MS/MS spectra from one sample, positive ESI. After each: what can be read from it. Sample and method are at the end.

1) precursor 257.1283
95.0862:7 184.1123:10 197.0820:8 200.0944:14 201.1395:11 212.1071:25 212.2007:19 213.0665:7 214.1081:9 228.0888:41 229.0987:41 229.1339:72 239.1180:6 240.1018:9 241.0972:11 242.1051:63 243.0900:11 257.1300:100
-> Composition C15H17N2O2+; not identified further. Confidence 1.00. tR 431 s.
Peak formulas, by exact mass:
- 257.1300: C15H17N2O2+ (precursor)
- 242.1051: C14H14N2O2+•
- 241.0972: C14H13N2O2+
- 240.1018: C15H14NO2+
- 239.1180: C15H15N2O+
- 229.1339: C14H17N2O+
- 213.0665: C12H9N2O2+
- 212.1071: C14H14NO+
- 201.1395: C13H17N2+
- 200.0944: C12H12N2O+•
- 184.1123: C13H14N+
- 95.0862: C7H11+

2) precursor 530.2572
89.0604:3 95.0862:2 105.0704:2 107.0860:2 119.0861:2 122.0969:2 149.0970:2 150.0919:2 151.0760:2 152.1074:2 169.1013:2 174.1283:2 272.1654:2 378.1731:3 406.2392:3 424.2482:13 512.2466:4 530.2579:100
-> Formula only (level 4): ion C29H40NO6S+; adduct uncertain. tR 435 s.
Peak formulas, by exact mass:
- 530.2579: C29H40NO6S+ (precursor)
- 512.2466: C29H38NO5S+
- 424.2482: C26H34NO4+
- 406.2392: C26H32NO3+
- 378.1731: C20H28NO4S+
- 272.1654: C17H22NO2+
- 174.1283: C12H16N+
- 169.1013: C13H13+
- 152.1074: C9H14NO+
- 151.0760: C9H11O2+
- 150.0919: C9H12NO+
- 149.0970: C10H13O+
- 122.0969: C8H12N+
- 119.0861: C9H11+
- 107.0860: C8H11+
- 105.0704: C8H9+
- 95.0862: C7H11+

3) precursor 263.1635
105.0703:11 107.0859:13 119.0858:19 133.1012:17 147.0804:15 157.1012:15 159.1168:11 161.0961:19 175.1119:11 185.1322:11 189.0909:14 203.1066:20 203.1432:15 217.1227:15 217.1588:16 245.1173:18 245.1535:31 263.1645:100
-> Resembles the [M+H]+ spectrum of Damsin (C=C1C(=O)OC2C1CCC(C)C1CCC(=O)C12C, m/z 249.1485); the precursor differs by +CH2. (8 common, 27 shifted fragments) Ion C16H23O3+, neutral C16H22O3. The link is tentative. tR 462 s.
Peak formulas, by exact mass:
- 263.1645: C16H23O3+ (precursor)
- 245.1535: C16H21O2+
- 217.1588: C15H21O+
- 203.1432: C14H19O+
- 203.1066: C13H15O2+
- 189.0909: C12H13O2+
- 185.1322: C14H17+
- 175.1119: C12H15O+
- 161.0961: C11H13O+
- 159.1168: C12H15+
- 157.1012: C12H13+
- 147.0804: C10H11O+
- 119.0858: C9H11+
- 107.0859: C8H11+
- 105.0703: C8H9+

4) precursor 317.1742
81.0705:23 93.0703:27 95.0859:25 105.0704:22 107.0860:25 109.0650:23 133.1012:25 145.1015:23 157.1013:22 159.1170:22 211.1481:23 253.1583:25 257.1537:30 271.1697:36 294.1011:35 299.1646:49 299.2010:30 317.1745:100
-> Composition C19H25O4+; not identified further. Confidence 1.00. tR 478 s.
Peak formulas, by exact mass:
- 317.1745: C19H25O4+ (precursor)
- 299.1646: C19H23O3+
- 271.1697: C18H23O2+
- 257.1537: C17H21O2+
- 253.1583: C18H21O+
- 211.1481: C16H19+
- 159.1170: C12H15+
- 157.1013: C12H13+
- 109.0650: C7H9O+
- 107.0860: C8H11+
- 105.0704: C8H9+
- 95.0859: C7H11+
- 93.0703: C7H9+
- 81.0705: C6H9+

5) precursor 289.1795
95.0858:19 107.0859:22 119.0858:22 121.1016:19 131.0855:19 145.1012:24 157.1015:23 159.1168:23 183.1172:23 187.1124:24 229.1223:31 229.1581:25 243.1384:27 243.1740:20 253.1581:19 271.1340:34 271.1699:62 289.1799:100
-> Composition C18H25O3+; not identified further. Confidence 0.99. tR 485 s.
Peak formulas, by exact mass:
- 289.1799: C18H25O3+ (precursor)
- 271.1699: C18H23O2+
- 243.1740: C17H23O+
- 243.1384: C16H19O2+
- 229.1223: C15H17O2+
- 187.1124: C13H15O+
- 183.1172: C14H15+
- 159.1168: C12H15+
- 157.1015: C12H13+
- 131.0855: C10H11+
- 119.0858: C9H11+
- 107.0859: C8H11+
- 95.0858: C7H11+

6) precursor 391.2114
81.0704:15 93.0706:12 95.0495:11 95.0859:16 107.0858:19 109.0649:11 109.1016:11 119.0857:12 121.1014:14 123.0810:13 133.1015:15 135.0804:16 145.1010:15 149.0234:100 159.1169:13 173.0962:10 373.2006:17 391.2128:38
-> Composition C22H31O6+; not identified further. Confidence 0.99. tR 486 s.
Peak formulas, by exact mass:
- 391.2128: C22H31O6+ (precursor)
- 373.2006: C22H29O5+
- 173.0962: C12H13O+
- 159.1169: C12H15+
- 149.0234: C8H5O3+
- 135.0804: C9H11O+
- 123.0810: C8H11O+
- 119.0857: C9H11+
- 109.1016: C8H13+
- 109.0649: C7H9O+
- 107.0858: C8H11+
- 95.0859: C7H11+
- 95.0495: C6H7O+
- 93.0706: C7H9+
- 81.0704: C6H9+

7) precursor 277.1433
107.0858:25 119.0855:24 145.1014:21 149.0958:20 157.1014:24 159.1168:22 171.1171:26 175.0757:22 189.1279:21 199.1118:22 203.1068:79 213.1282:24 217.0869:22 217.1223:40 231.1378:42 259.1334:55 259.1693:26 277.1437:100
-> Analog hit: Burrodin | C=C1C(=O)OC2CC(C)C3C(O)CC(=O)C3(C)CC12 | [M+H]+ | delta +12.0000 | +C. 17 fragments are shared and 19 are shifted. Formula C16H20O4, [M+H]+. Treat the relationship as a lead only. tR 441 s.
Peak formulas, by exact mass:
- 277.1437: C16H21O4+ (precursor)
- 259.1334: C16H19O3+
- 231.1378: C15H19O2+
- 217.1223: C14H17O2+
- 213.1282: C15H17O+
- 203.1068: C13H15O2+
- 199.1118: C14H15O+
- 189.1279: C13H17O+
- 171.1171: C13H15+
- 159.1168: C12H15+
- 157.1014: C12H13+
- 149.0958: C10H13O+
- 119.0855: C9H11+
- 107.0858: C8H11+

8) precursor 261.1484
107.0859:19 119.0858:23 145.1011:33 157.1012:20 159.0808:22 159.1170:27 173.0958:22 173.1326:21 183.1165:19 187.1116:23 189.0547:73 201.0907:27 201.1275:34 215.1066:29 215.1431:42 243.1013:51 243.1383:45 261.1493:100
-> Composition C16H21O3+; not identified further. Confidence 1.00. tR 473 s.
Peak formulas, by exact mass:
- 261.1493: C16H21O3+ (precursor)
- 243.1383: C16H19O2+
- 215.1431: C15H19O+
- 215.1066: C14H15O2+
- 201.1275: C14H17O+
- 201.0907: C13H13O2+
- 189.0547: C11H9O3+
- 187.1116: C13H15O+
- 183.1165: C14H15+
- 173.1326: C13H17+
- 173.0958: C12H13O+
- 159.1170: C12H15+
- 159.0808: C11H11O+
- 157.1012: C12H13+
- 119.0858: C9H11+
- 107.0859: C8H11+

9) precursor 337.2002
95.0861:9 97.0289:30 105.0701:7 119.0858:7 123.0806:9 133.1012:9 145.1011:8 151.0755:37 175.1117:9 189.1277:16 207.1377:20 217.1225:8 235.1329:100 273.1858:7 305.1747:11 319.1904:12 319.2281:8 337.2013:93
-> Composition C19H29O5+; not identified further. Confidence 1.00. tR 461 s.
Peak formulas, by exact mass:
- 337.2013: C19H29O5+ (precursor)
- 319.1904: C19H27O4+
- 305.1747: C18H25O4+
- 273.1858: C18H25O2+
- 235.1329: C14H19O3+
- 217.1225: C14H17O2+
- 207.1377: C13H19O2+
- 189.1277: C13H17O+
- 175.1117: C12H15O+
- 151.0755: C9H11O2+
- 123.0806: C8H11O+
- 119.0858: C9H11+
- 105.0701: C8H9+
- 97.0289: C5H5O2+
- 95.0861: C7H11+

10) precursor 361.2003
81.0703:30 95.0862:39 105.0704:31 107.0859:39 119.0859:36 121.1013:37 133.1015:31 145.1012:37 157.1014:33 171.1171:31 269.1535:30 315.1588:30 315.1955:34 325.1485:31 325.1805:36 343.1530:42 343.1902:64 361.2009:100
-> Composition C21H29O5+; not identified further. Confidence 1.00. tR 455 s.
Peak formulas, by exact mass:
- 361.2009: C21H29O5+ (precursor)
- 343.1902: C21H27O4+
- 325.1805: C21H25O3+
- 315.1955: C20H27O3+
- 315.1588: C19H23O4+
- 269.1535: C18H21O2+
- 171.1171: C13H15+
- 157.1014: C12H13+
- 119.0859: C9H11+
- 107.0859: C8H11+
- 105.0704: C8H9+
- 95.0862: C7H11+
- 81.0703: C6H9+

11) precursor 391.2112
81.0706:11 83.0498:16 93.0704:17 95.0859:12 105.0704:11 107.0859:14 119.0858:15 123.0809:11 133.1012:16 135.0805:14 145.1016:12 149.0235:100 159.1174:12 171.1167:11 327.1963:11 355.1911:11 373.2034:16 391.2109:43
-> Composition C22H31O6+; not identified further. Confidence 0.99. tR 453 s.
Peak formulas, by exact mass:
- 391.2109: C22H31O6+ (precursor)
- 355.1911: C22H27O4+
- 327.1963: C21H27O3+
- 171.1167: C13H15+
- 159.1174: C12H15+
- 149.0235: C8H5O3+
- 135.0805: C9H11O+
- 123.0809: C8H11O+
- 119.0858: C9H11+
- 107.0859: C8H11+
- 105.0704: C8H9+
- 95.0859: C7H11+
- 93.0704: C7H9+
- 83.0498: C5H7O+
- 81.0706: C6H9+

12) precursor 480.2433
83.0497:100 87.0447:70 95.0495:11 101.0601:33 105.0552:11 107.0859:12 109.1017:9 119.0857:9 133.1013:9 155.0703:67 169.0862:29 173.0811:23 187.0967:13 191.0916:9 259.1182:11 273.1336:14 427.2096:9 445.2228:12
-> C21H38NO11+; most likely C21H34O11 as [M+NH4]+. No structure assigned. Likely class: Carboxylic acids and derivatives. Confidence 0.96. tR 464 s.
Peak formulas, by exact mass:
- 273.1336: C13H21O6+
- 259.1182: C12H19O6+
- 191.0916: C8H15O5+
- 187.0967: C9H15O4+
- 173.0811: C8H13O4+
- 169.0862: C9H13O3+
- 155.0703: C8H11O3+
- 119.0857: C9H11+
- 109.1017: C8H13+
- 107.0859: C8H11+
- 105.0552: C4H9O3+
- 101.0601: C5H9O2+
- 95.0495: C6H7O+
- 87.0447: C4H7O2+
- 83.0497: C5H7O+

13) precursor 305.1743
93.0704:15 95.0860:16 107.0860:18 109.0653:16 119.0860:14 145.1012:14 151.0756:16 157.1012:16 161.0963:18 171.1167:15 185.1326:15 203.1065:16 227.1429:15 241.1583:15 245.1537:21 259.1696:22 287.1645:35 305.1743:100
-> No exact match. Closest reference: parthenolide, C=C1C(=O)OC2C1CCC(C)=CCCC1(C)OC21 ([M+H]+ 249.1485), shifted by +56.0262 (+C3H4O). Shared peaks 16, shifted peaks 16. Ion C18H25O4+, neutral C18H24O4. The link is tentative. tR 481 s.
Peak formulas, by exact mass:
- 305.1743: C18H25O4+ (precursor)
- 287.1645: C18H23O3+
- 259.1696: C17H23O2+
- 245.1537: C16H21O2+
- 241.1583: C17H21O+
- 227.1429: C16H19O+
- 203.1065: C13H15O2+
- 185.1326: C14H17+
- 171.1167: C13H15+
- 161.0963: C11H13O+
- 157.1012: C12H13+
- 151.0756: C9H11O2+
- 119.0860: C9H11+
- 109.0653: C7H9O+
- 107.0860: C8H11+
- 95.0860: C7H11+
- 93.0704: C7H9+

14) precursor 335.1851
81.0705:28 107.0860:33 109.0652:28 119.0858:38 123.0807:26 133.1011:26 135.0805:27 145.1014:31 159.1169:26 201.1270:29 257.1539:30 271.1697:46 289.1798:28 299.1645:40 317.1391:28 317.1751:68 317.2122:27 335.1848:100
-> Composition C19H27O5+; not identified further. Confidence 1.00. tR 432 s.
Peak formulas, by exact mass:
- 335.1848: C19H27O5+ (precursor)
- 317.1751: C19H25O4+
- 299.1645: C19H23O3+
- 289.1798: C18H25O3+
- 271.1697: C18H23O2+
- 257.1539: C17H21O2+
- 201.1270: C14H17O+
- 159.1169: C12H15+
- 135.0805: C9H11O+
- 123.0807: C8H11O+
- 119.0858: C9H11+
- 109.0652: C7H9O+
- 107.0860: C8H11+
- 81.0705: C6H9+

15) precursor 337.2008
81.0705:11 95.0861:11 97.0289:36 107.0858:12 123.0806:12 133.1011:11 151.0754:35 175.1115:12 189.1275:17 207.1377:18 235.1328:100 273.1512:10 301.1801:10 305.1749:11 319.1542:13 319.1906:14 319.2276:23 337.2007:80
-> Composition C19H29O5+; not identified further. Confidence 1.00. tR 438 s.
Peak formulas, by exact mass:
- 337.2007: C19H29O5+ (precursor)
- 319.1906: C19H27O4+
- 305.1749: C18H25O4+
- 301.1801: C19H25O3+
- 235.1328: C14H19O3+
- 207.1377: C13H19O2+
- 189.1275: C13H17O+
- 175.1115: C12H15O+
- 151.0754: C9H11O2+
- 123.0806: C8H11O+
- 107.0858: C8H11+
- 97.0289: C5H5O2+
- 95.0861: C7H11+
- 81.0705: C6H9+

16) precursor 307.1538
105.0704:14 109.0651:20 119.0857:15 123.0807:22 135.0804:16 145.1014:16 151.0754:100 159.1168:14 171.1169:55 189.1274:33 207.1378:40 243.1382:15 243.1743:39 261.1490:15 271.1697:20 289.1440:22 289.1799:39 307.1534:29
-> C17H23O5+; most likely C17H22O5 as [M+H]+. No structure assigned. Confidence 0.77. tR 420 s.
Ranked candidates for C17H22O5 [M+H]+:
- Tenulin, CC1CC2OC(=O)C3(C)C2C(OC3(C)O)C2(C)C(=O)C=CC12 0.09
- Arnicolide A, CC(=O)OC1C2C(CC(C)C3C=CC(=O)C31C)OC(=O)C2C 0.04
- none of these 0.87
Peak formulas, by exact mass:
- 307.1534: C17H23O5+ (precursor)
- 289.1440: C17H21O4+
- 261.1490: C16H21O3+
- 243.1382: C16H19O2+
- 207.1378: C13H19O2+
- 189.1274: C13H17O+
- 171.1169: C13H15+
- 159.1168: C12H15+
- 151.0754: C9H11O2+
- 135.0804: C9H11O+
- 123.0807: C8H11O+
- 119.0857: C9H11+
- 109.0651: C7H9O+
- 105.0704: C8H9+

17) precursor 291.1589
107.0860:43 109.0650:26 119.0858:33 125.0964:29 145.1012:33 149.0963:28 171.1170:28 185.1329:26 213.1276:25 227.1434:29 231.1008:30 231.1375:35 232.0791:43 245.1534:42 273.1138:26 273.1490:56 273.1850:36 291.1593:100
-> Composition C17H23O4+; not identified further. Confidence 0.99. tR 450 s.
Peak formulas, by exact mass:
- 291.1593: C17H23O4+ (precursor)
- 273.1490: C17H21O3+
- 245.1534: C16H21O2+
- 231.1375: C15H19O2+
- 227.1434: C16H19O+
- 213.1276: C15H17O+
- 185.1329: C14H17+
- 171.1170: C13H15+
- 149.0963: C10H13O+
- 125.0964: C8H13O+
- 119.0858: C9H11+
- 109.0650: C7H9O+
- 107.0860: C8H11+

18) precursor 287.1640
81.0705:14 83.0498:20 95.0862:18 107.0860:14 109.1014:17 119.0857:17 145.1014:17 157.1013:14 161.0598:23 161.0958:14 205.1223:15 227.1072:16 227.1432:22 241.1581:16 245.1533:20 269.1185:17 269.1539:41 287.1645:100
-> Composition C18H23O3+; not identified further. Confidence 1.00. tR 491 s.
Peak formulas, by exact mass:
- 287.1645: C18H23O3+ (precursor)
- 269.1539: C18H21O2+
- 245.1533: C16H21O2+
- 227.1432: C16H19O+
- 227.1072: C15H15O2+
- 205.1223: C13H17O2+
- 161.0958: C11H13O+
- 161.0598: C10H9O2+
- 157.1013: C12H13+
- 119.0857: C9H11+
- 109.1014: C8H13+
- 107.0860: C8H11+
- 95.0862: C7H11+
- 83.0498: C5H7O+
- 81.0705: C6H9+

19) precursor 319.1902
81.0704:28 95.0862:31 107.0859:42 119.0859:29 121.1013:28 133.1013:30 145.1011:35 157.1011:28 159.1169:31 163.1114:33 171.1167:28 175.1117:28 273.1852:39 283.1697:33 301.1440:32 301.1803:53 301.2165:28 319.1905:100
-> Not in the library, but it fragments like parthenolide (C=C1C(=O)OC2C1CCC(C)=CCCC1(C)OC21) offset by +70.0419 = +C4H6O. (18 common, 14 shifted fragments) That gives C19H26O4 ([M+H]+). The scaffold is a hypothesis. tR 503 s.
Peak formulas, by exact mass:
- 319.1905: C19H27O4+ (precursor)
- 301.1803: C19H25O3+
- 283.1697: C19H23O2+
- 273.1852: C18H25O2+
- 175.1117: C12H15O+
- 171.1167: C13H15+
- 163.1114: C11H15O+
- 159.1169: C12H15+
- 157.1011: C12H13+
- 119.0859: C9H11+
- 107.0859: C8H11+
- 95.0862: C7H11+
- 81.0704: C6H9+

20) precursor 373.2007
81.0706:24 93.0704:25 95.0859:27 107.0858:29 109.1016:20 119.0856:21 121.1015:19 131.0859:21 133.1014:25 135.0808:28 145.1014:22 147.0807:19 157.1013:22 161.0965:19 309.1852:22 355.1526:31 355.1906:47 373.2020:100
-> Composition C22H29O5+; not identified further. Confidence 1.00. tR 460 s.
Ranked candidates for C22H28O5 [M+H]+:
- meprednisone, CC1CC2C3CCC4=CC(=O)C=CC4(C)C3C(=O)CC2(C)C1(O)C(=O)CO 0.11
- CC1CC2(C)C(CC3OC34C(C)C3(C(C)C)OC3C3OC324)C2=C1C(=O)OC2 0.03
- none of these 0.86
Peak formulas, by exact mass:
- 373.2020: C22H29O5+ (precursor)
- 355.1906: C22H27O4+
- 309.1852: C21H25O2+
- 161.0965: C11H13O+
- 157.1013: C12H13+
- 147.0807: C10H11O+
- 135.0808: C9H11O+
- 131.0859: C10H11+
- 119.0856: C9H11+
- 109.1016: C8H13+
- 107.0858: C8H11+
- 95.0859: C7H11+
- 93.0704: C7H9+
- 81.0706: C6H9+

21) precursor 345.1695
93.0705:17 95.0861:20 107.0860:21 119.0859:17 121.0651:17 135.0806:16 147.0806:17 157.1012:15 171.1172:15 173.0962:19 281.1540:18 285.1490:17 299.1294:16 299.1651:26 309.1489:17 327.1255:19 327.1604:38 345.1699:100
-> Composition C20H25O5+; not identified further. Confidence 1.00. tR 423 s.
Peak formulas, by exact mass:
- 345.1699: C20H25O5+ (precursor)
- 327.1604: C20H23O4+
- 309.1489: C20H21O3+
- 299.1651: C19H23O3+
- 285.1490: C18H21O3+
- 281.1540: C19H21O2+
- 173.0962: C12H13O+
- 171.1172: C13H15+
- 157.1012: C12H13+
- 147.0806: C10H11O+
- 135.0806: C9H11O+
- 121.0651: C8H9O+
- 119.0859: C9H11+
- 107.0860: C8H11+
- 95.0861: C7H11+
- 93.0705: C7H9+

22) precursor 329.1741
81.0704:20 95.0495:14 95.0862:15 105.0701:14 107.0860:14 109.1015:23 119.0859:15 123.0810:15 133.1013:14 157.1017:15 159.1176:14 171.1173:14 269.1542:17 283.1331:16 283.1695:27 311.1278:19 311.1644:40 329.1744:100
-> Composition C20H25O4+; not identified further. Confidence 0.99. tR 466 s.
Peak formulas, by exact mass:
- 329.1744: C20H25O4+ (precursor)
- 311.1644: C20H23O3+
- 283.1695: C19H23O2+
- 283.1331: C18H19O3+
- 269.1542: C18H21O2+
- 171.1173: C13H15+
- 159.1176: C12H15+
- 157.1017: C12H13+
- 123.0810: C8H11O+
- 119.0859: C9H11+
- 109.1015: C8H13+
- 107.0860: C8H11+
- 105.0701: C8H9+
- 95.0862: C7H11+
- 95.0495: C6H7O+
- 81.0704: C6H9+

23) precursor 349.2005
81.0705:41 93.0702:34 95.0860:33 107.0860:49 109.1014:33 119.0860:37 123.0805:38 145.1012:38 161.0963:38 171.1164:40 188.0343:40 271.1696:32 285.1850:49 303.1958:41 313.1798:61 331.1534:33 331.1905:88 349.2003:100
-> C20H29O5+; most likely C20H28O5 as [M+H]+. No structure assigned. Confidence 0.88. tR 466 s.
Peak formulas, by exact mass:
- 349.2003: C20H29O5+ (precursor)
- 331.1905: C20H27O4+
- 313.1798: C20H25O3+
- 303.1958: C19H27O3+
- 285.1850: C19H25O2+
- 271.1696: C18H23O2+
- 171.1164: C13H15+
- 161.0963: C11H13O+
- 123.0805: C8H11O+
- 119.0860: C9H11+
- 109.1014: C8H13+
- 107.0860: C8H11+
- 95.0860: C7H11+
- 93.0702: C7H9+
- 81.0705: C6H9+

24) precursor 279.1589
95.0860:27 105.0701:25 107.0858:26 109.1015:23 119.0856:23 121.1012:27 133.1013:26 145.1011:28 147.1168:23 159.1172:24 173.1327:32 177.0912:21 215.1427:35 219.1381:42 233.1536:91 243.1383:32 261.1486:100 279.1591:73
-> C16H23O4+; most likely C16H22O4 as [M+H]+. No structure assigned. Confidence 0.90. tR 483 s.
Peak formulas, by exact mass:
- 279.1591: C16H23O4+ (precursor)
- 261.1486: C16H21O3+
- 243.1383: C16H19O2+
- 233.1536: C15H21O2+
- 219.1381: C14H19O2+
- 215.1427: C15H19O+
- 177.0912: C11H13O2+
- 173.1327: C13H17+
- 159.1172: C12H15+
- 147.1168: C11H15+
- 119.0856: C9H11+
- 109.1015: C8H13+
- 107.0858: C8H11+
- 105.0701: C8H9+
- 95.0860: C7H11+

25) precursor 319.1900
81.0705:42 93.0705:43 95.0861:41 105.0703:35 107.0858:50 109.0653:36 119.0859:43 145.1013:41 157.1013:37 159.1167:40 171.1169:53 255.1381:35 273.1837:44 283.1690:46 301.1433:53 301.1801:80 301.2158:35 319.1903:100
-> Composition C19H27O4+; not identified further. Confidence 1.00. tR 467 s.
Peak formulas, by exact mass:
- 319.1903: C19H27O4+ (precursor)
- 301.1801: C19H25O3+
- 283.1690: C19H23O2+
- 255.1381: C17H19O2+
- 171.1169: C13H15+
- 159.1167: C12H15+
- 157.1013: C12H13+
- 119.0859: C9H11+
- 109.0653: C7H9O+
- 107.0858: C8H11+
- 105.0703: C8H9+
- 95.0861: C7H11+
- 93.0705: C7H9+
- 81.0705: C6H9+

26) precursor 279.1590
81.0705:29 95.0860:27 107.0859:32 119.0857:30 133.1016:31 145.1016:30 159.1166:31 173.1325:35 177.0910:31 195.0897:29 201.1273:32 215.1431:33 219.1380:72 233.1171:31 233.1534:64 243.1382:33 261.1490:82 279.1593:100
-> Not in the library, but it fragments like parthenolide (C=C1C(=O)OC2C1CCC(C)=CCCC1(C)OC21) offset by +30.0106 = +CH2O. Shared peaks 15, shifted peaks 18. So [M+H]+ of C16H22O4. Treat the relationship as a lead only. tR 448 s.
Peak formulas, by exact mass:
- 279.1593: C16H23O4+ (precursor)
- 261.1490: C16H21O3+
- 243.1382: C16H19O2+
- 233.1534: C15H21O2+
- 233.1171: C14H17O3+
- 219.1380: C14H19O2+
- 215.1431: C15H19O+
- 201.1273: C14H17O+
- 177.0910: C11H13O2+
- 159.1166: C12H15+
- 119.0857: C9H11+
- 107.0859: C8H11+
- 95.0860: C7H11+
- 81.0705: C6H9+

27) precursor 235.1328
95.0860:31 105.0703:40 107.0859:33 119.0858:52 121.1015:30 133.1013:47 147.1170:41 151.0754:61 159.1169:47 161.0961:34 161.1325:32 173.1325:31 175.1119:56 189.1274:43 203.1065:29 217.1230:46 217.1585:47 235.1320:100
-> Composition C14H19O3+; not identified further. Confidence 1.00. tR 447 s.
Peak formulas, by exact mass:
- 235.1320: C14H19O3+ (precursor)
- 217.1230: C14H17O2+
- 203.1065: C13H15O2+
- 189.1274: C13H17O+
- 175.1119: C12H15O+
- 173.1325: C13H17+
- 161.1325: C12H17+
- 161.0961: C11H13O+
- 159.1169: C12H15+
- 151.0754: C9H11O2+
- 147.1170: C11H15+
- 119.0858: C9H11+
- 107.0859: C8H11+
- 105.0703: C8H9+
- 95.0860: C7H11+

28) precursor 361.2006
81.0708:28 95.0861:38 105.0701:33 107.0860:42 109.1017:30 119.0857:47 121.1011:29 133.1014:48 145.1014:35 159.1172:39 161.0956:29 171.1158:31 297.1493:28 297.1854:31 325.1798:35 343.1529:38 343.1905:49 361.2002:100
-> Composition C21H29O5+; not identified further. Confidence 1.00. tR 477 s.
Peak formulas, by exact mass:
- 361.2002: C21H29O5+ (precursor)
- 343.1905: C21H27O4+
- 325.1798: C21H25O3+
- 297.1854: C20H25O2+
- 297.1493: C19H21O3+
- 161.0956: C11H13O+
- 159.1172: C12H15+
- 119.0857: C9H11+
- 109.1017: C8H13+
- 107.0860: C8H11+
- 105.0701: C8H9+
- 95.0861: C7H11+
- 81.0708: C6H9+

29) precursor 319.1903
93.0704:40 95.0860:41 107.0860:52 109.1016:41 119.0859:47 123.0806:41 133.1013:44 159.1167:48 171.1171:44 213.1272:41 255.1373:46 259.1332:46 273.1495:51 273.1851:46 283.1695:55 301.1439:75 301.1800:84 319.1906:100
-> Composition C19H27O4+; not identified further. Confidence 1.00. tR 447 s.
Peak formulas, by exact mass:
- 319.1906: C19H27O4+ (precursor)
- 301.1800: C19H25O3+
- 283.1695: C19H23O2+
- 273.1851: C18H25O2+
- 273.1495: C17H21O3+
- 259.1332: C16H19O3+
- 213.1272: C15H17O+
- 171.1171: C13H15+
- 159.1167: C12H15+
- 123.0806: C8H11O+
- 119.0859: C9H11+
- 109.1016: C8H13+
- 107.0860: C8H11+
- 95.0860: C7H11+
- 93.0704: C7H9+

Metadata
Source given for the study: environmental samples
Mass spectrometer: Q Exactive
Preparation in this study: Seawater dissolved organic matter extracted on PPL solid-phase cartridges; analysed by LC-MS/MS on a Q Exactive.
Run details: material: seawater dissolved organic matter (PPL extract); setting: coastal survey (MBHUI); extract: PPL solid phase extraction
Title: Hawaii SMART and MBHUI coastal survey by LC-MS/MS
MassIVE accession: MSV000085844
